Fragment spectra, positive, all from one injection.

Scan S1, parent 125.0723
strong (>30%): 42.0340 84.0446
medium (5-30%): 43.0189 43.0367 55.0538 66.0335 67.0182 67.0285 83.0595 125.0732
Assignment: Composition C6H9N2O+; not identified further. tR 110.2 min.
Fragment ions: m/z 42.0340 C2H4N+ loss of C4H5NO; m/z 55.0538 C4H7+ loss of C2H2N2O; m/z 66.0335 C4H4N+ loss of C2H5NO; m/z 67.0182 C4H3O+ loss of C2H6N2; m/z 67.0285 C3H3N2+ loss of C3H6O; m/z 83.0595 C4H7N2+ loss of C2H2O; m/z 84.0446 C4H6NO+ loss of C2H3N

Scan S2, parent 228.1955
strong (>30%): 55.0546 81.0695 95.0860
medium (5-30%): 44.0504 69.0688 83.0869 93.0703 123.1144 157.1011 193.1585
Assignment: Composition C13H26NO2+; not identified further. tR 110.4 min.
Fragment ions: m/z 44.0504 C2H6N+; m/z 55.0546 C4H7+; m/z 69.0688 C5H9+; m/z 81.0695 C6H9+; m/z 93.0703 C7H9+; m/z 95.0860 C7H11+; m/z 193.1585 C13H21O+ loss of H2O + NH3

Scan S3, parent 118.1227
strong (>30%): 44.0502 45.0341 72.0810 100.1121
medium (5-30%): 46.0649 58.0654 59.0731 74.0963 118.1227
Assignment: [M+H]+, C6H15NO, CCN(CC)CCO, N,N-Diethylethanolamine [level 2]. Class: Organonitrogen compounds. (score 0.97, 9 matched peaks). tR 110.5 min.
Fragment ions: m/z 44.0502 C2H6N+ loss of C4H10O; m/z 45.0341 C2H5O+ loss of C4H11N; m/z 46.0649 C2H8N+ loss of C4H8O; m/z 58.0654 C3H8N+ loss of C3H8O; m/z 72.0810 C4H10N+ loss of C2H6O; m/z 74.0963 C4H12N+ loss of C2H4O; m/z 100.1121 C6H14N+ loss of H2O; m/z 118.1227 C6H16NO+ (precursor)

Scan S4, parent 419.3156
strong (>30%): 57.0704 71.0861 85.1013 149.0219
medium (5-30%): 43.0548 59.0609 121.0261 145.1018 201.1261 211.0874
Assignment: Neutral formula C26H42O4 ([M+H]+); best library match Bis(3,5,5-trimethylhexyl) phthalate, SMILES CC(CCOC(=O)c1ccccc1C(=O)OCCC(C)CC(C)(C)C)CC(C)(C)C. The spectrum does not separate it from Diisononyl phthalate (CC(C)CCCCCCOC(=O)c1ccccc1C(=O)OCCCCCCC(C)C). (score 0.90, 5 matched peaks). tR 110.2 min.
Fragment ions: m/z 43.0548 C3H7+; m/z 57.0704 C4H9+; m/z 71.0861 C5H11+; m/z 85.1013 C6H13+

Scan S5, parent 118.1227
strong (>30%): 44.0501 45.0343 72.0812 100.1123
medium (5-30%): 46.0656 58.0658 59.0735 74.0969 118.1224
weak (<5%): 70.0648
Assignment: Level 2: N,N-Diethylethanolamine | C6H15NO | [M+H]+ | CCN(CC)CCO. Compound class: Organic nitrogen compounds / Organonitrogen compounds. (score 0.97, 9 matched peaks). tR 110.5 min.
Fragment ions: m/z 44.0501 C2H6N+ loss of C4H10O; m/z 45.0343 C2H5O+ loss of C4H11N; m/z 46.0656 C2H8N+ loss of C4H8O; m/z 58.0658 C3H8N+ loss of C3H8O; m/z 70.0648 C4H8N+ loss of C2H8O; m/z 72.0812 C4H10N+ loss of C2H6O; m/z 74.0969 C4H12N+ loss of C2H4O; m/z 100.1123 C6H14N+ loss of H2O; m/z 118.1224 C6H16NO+ (precursor)

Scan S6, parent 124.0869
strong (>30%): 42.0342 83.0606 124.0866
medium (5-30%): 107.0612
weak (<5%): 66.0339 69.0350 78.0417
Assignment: Composition C6H10N3+; not identified further. tR 110.5 min.
Fragment ions: m/z 42.0342 C2H4N+ loss of C4H6N2; m/z 66.0339 C4H4N+ loss of C2H6N2; m/z 83.0606 C4H7N2+ loss of C2H3N; m/z 124.0866 C6H10N3+ (precursor)

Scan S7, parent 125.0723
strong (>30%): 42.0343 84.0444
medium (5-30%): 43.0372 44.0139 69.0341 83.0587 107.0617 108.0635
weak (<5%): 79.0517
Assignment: Composition C6H9N2O+; not identified further. tR 110.2 min.
Fragment ions: m/z 42.0343 C2H4N+ loss of C4H5NO; m/z 44.0139 CH2NO+ loss of C5H7N; m/z 69.0341 C4H5O+ loss of C2H4N2; m/z 84.0444 C4H6NO+ loss of C2H3N

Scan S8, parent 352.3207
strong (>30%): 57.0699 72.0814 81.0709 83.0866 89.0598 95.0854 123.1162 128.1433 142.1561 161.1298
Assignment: Composition C22H42NO2+; not identified further. tR 110.5 min.
Fragment ions: m/z 57.0699 C4H9+; m/z 72.0814 C4H10N+; m/z 95.0854 C7H11+; m/z 123.1162 C9H15+; m/z 128.1433 C8H18N+

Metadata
Species: Homo sapiens
Instrument: 6545 Q-TOF LC/MS
Dose: 2 uL injection
Data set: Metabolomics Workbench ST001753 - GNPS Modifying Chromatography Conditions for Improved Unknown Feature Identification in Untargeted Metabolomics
Keywords: GNPS
Accession: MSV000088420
